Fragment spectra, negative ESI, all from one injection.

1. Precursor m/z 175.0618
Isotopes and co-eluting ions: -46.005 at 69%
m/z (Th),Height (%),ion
175.0614,100,precursor
148.0510,40,C7H6N3O- loss of HCN
134.0351,70,C6H4N3O- loss of C2H3N
133.0512,42,C6H5N4- loss of C2H2O
133.0397,28,C7H5N2O- loss of CH2N2
132.0555,32,C7H6N3- loss of HNCO
120.0557,27,C6H6N3- loss of C2HNO
106.0399,41,C5H4N3- loss of C3H3NO
65.0134,27,C3HN2-
61.9873,40,
The ion is C8H7N4O-. Confidence 0.90. Retention 5.6 min. Collision energy 35.

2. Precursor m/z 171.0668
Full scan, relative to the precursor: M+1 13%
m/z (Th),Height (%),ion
171.0669,100,precursor
144.0558,29,C8H6N3- loss of HCN
130.0402,14,C7H4N3- loss of C2H3N
127.0755,20,
109.0648,17,
106.0399,9,C5H4N3- loss of C4H3N
105.0446,14,C6H5N2- loss of C3H2N2
96.9589,27,
89.0133,17,
65.0133,27,C3HN2-
The ion is C9H7N4-. Possibly formed in the source. Confidence 0.97. Retention 3.9 min. Collision energy 35.

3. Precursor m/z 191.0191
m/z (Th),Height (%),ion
191.0193,15,precursor
173.0085,2,
164.9388,8,
129.0184,7,C5H5O4- loss of CH2O3
111.0077,100,C5H3O3- loss of CH4O4
90.9703,3,
87.0076,43,C3H3O3-
85.0283,27,C4H5O2-
57.0334,5,C3H5O-
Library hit: Citric acid; C6H8O7; [M-H]-; O=C(O)CC(O)(CC(=O)O)C(=O)O. Class: Organic acids and derivatives > Carboxylic acids and derivatives. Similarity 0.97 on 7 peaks. Retention 15.1 min. Collision energy 35.

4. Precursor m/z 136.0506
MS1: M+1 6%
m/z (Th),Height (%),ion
136.0507,100,precursor
118.0401,28,C6H4N3- loss of H2O
109.0398,20,C5H5N2O- loss of HCN
106.0399,29,C5H4N3- loss of CH2O
96.0318,31,C4H4N2O-•
95.0240,16,C4H3N2O- loss of C2H3N
81.0448,17,C4H5N2- loss of C2HNO
67.0291,18,C3H3N2- loss of C3H3NO
65.0134,22,C3HN2- loss of C3H5NO
61.9872,14,
The ion is C6H6N3O-. Confidence 0.91. Retention 20.0 min. Collision energy 35.

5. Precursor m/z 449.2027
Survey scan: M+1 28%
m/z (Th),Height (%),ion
449.2039,15,
233.1030,35,
145.0498,9,C6H9O4-
127.0391,5,C6H7O3-
96.9589,2,
83.0491,100,C5H7O-
81.0334,20,C5H5O-
C20H33O11-; most likely C20H34O11 as [M-H]-. No structure assigned. Likely class: Carboxylic acids and derivatives. Confidence 0.91. Retention 1.7 min. Collision energy 35.
Candidates for C20H34O11 [M-H]-, with the chance of each: O=C(O)CCCCC(=O)OCCOCCOC(=O)CCCCC(=O)OCCOCCO (in silico) (0.16); O=C(O)CCCCC(=O)OCCOCCOCCOCCOC(=O)CCCCC(=O)O (0.03); not listed (0.81)

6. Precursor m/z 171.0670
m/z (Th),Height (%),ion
171.0668,100,precursor
144.0558,42,C8H6N3- loss of HCN
144.0200,6,
130.0402,15,C7H4N3- loss of C2H3N
129.0448,10,C8H5N2- loss of CH2N2
127.0752,9,
105.0447,23,C6H5N2- loss of C3H2N2
96.9590,21,
89.0134,19,
65.0133,28,C3HN2-
The ion is C9H7N4-. Possibly formed in the source. Confidence 0.92. Retention 1.3 min. Collision energy 35.

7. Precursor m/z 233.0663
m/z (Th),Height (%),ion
217.8169,11,
215.0558,22,
214.9142,8,
113.0233,20,C5H5O3-
112.0155,23,C5H4O3-•
101.0232,27,C4H5O3-
85.0283,100,C4H5O2-
83.0491,28,C5H7O-
83.0127,19,C4H3O2-
73.0283,21,C3H5O2-
Ion formula probably C9H13O7-. Confidence 0.51. Retention 3.9 min. Collision energy 35.

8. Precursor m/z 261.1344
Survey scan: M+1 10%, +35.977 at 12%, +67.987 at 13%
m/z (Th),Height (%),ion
261.1349,43,
217.1237,2,
187.0971,97,
169.0865,4,
141.0548,2,
125.0962,100,C8H13O-
123.0805,2,
97.0647,8,C6H9O-
96.9590,9,
87.0076,3,
The ion is C12H21O6-. Likely class: Hydroxy acids and derivatives. Confidence 1.00. Retention 2.4 min. Collision energy 35.

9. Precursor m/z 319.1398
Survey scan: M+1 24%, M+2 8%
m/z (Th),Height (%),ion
319.1400,6,precursor
71.0126,100,C3H3O2-
Ion formula probably C14H23O8-. Confidence 0.76. Retention 1.7 min. Collision energy 35.
Candidates for C14H24O8 [M-H]-, with the chance of each: C=CC(=O)OCCOCCOCCOCCOCCC(=O)O (0.14); not listed (0.86)

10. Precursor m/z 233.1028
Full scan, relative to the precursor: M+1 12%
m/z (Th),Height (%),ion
233.1030,8,precursor
145.0497,9,C6H9O4- loss of C4H8O2
127.0389,3,
83.0491,100,C5H7O-
81.0334,16,C5H5O-
Ion formula probably C10H17O6-. Confidence 0.72. Retention 3.0 min. Collision energy 35.
Candidates for C10H18O6 [M-H]-, with the chance of each: 6-[2-(2-hydroxyethoxy)ethoxy]-6-oxohexanoic acid, O=C(O)CCCCC(=O)OCCOCCO (0.16); 6-(2,4-dihydroxybutoxy)-6-oxohexanoic acid, O=C(O)CCCCC(=O)OCC(O)CCO (0.03); not listed (0.81)

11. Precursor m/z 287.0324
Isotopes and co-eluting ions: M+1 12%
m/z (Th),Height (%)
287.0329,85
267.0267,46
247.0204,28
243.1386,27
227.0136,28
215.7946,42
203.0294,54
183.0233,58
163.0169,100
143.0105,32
Precursor ion composition ; no structure assigned. Retention 1.4 min. Collision energy 35.

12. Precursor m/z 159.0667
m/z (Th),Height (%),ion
159.0670,100,precursor
132.0559,66,C7H6N3- loss of HCN
119.0481,16,C6H5N3-•
118.0401,26,C6H4N3- loss of C2H3N
106.0401,51,C5H4N3- loss of C3H3N
91.0289,17,C5H3N2- loss of C3H4N2
90.0087,13,C4N3- loss of C4H7N
78.9178,34,
65.0134,56,C3HN2- loss of C5H6N2
61.9873,30,
The ion is C8H7N4-. Confidence 0.91. Retention 0.1 min. Collision energy 35.

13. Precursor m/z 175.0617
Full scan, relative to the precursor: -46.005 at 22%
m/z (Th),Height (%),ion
175.0619,96,precursor
156.9434,34,
148.0509,65,C7H6N3O- loss of HCN
134.0712,35,
134.0351,100,C6H4N3O- loss of C2H3N
133.0509,49,C6H5N4- loss of C2H2O
133.0398,74,C7H5N2O- loss of CH2N2
106.0399,46,C5H4N3- loss of C3H3NO
65.9973,39,C3NO-
65.0133,58,C3HN2-
The ion is C8H7N4O-. Confidence 0.90. Retention 0.2 min. Collision energy 35.

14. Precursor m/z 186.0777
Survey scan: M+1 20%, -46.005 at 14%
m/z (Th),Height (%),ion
186.0781,34,precursor
159.0669,28,C8H7N4- loss of HCN
145.0513,11,C7H5N4- loss of C2H3N
144.0560,20,C8H6N3- loss of CH2N2
139.9019,11,
132.0557,15,C7H6N3- loss of C2H2N2
121.0509,100,C5H5N4- loss of C4H3N
120.0556,14,C6H6N3- loss of C3H2N2
106.0399,8,C5H4N3- loss of C4H4N2
65.0134,16,C3HN2-
The ion is C9H8N5-. Confidence 0.99. Retention 0.2 min. Collision energy 35.

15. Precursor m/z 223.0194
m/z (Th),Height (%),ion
223.0187,38,precursor
203.0133,69,
183.0069,24,
179.0308,17,
163.0005,22,
159.0231,100,C5H4F5- loss of CHFO2
156.9424,24,
139.0167,93,C5H3F4- loss of CH2F2O2
119.0103,85,C5H2F3-
99.0040,19,C5HF2-
Ion formula probably C6H5F6O2-. Confidence 0.82. Retention 1.5 min. Collision energy 35.

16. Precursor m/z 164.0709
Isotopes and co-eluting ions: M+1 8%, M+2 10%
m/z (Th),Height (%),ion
164.0710,57,precursor
147.0443,100,C9H7O2- loss of NH3
120.0446,7,C7H6NO- loss of C2H4O
105.0447,2,
78.9176,2,
72.0079,33,C2H2NO2- loss of C7H8
61.9872,6,
[M-H]- of C9H11NO2: Phenylalanine, NC(Cc1ccccc1)C(=O)O. Likely class: Carboxylic acids and derivatives. Confidence 0.95. Retention 6.7 min. Collision energy 35.
Candidates for C9H11NO2 [M-H]-, with the chance of each: Phenylalanine, NC(Cc1ccccc1)C(=O)O (0.95); not listed (0.05)

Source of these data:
Mass spectrometer: Q Exactive
Preparation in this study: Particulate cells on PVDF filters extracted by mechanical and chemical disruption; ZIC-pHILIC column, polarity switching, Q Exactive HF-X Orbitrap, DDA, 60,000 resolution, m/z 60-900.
Setting: Puget Sound seawater, 8 m depth, summer
Time: 6 hours
Treatment: 13C7,15N-labelled homarine
Latitude and longitude as deposited: 48.15 N, 123.01 W
Method: HILIC negative mode DDA
Dose: 90 nM
Material: marine particulate matter on filter
Title: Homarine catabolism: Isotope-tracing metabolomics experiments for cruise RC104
